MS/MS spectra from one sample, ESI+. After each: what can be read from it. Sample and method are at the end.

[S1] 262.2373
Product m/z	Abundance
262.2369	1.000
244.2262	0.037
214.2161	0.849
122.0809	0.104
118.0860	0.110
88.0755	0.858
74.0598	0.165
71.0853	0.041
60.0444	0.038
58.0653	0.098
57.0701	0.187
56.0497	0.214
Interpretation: Composition C14H32NO3+; not identified further. Collision energy 27.5.

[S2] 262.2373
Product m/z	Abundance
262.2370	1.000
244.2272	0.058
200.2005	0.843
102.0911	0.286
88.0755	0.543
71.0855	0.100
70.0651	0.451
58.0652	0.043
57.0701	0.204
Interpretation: Composition C14H32NO3+; not identified further. Collision energy 27.5.

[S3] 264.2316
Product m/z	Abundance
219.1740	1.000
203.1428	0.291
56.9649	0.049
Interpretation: Composition C17H30NO+; not identified further. Collision energy 27.5.

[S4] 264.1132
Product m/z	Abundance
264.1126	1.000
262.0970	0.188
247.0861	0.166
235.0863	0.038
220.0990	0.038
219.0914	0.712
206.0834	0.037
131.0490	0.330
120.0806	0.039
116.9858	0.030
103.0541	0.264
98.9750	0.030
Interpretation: Best ion formula, uncertain: C16H14N3O+. Collision energy 27.5.

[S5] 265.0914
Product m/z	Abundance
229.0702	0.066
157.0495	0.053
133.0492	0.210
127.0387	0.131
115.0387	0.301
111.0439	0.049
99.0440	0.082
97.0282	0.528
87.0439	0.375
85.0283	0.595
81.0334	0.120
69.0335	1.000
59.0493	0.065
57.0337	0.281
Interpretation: Composition C10H17O8+; not identified further. Collision energy 27.5.

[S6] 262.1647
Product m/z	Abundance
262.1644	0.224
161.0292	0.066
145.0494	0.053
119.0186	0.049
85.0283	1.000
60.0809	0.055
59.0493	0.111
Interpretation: [M+H]+ of CAR 5:0;O, C12H23NO5 (rule-based lipid annotation). Collision energy 27.5.

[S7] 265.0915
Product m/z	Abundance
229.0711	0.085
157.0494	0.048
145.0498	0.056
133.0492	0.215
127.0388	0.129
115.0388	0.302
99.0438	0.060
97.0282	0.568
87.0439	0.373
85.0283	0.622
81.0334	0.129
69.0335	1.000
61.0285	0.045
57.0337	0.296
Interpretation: Composition C10H17O8+; not identified further. Collision energy 27.5.

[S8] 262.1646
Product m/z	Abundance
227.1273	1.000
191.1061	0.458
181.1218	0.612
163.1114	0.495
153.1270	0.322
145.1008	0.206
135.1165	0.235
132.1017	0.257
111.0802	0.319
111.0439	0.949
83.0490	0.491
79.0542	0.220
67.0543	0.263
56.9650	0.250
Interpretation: Composition C12H24NO5+; not identified further. Collision energy 27.5.

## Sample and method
Species named by the depositors: Manihot esculenta
MS platform: Q Exactive
Dataset: Reference metabolome of Manihot esculenta, several tissues, redundant spectra removed
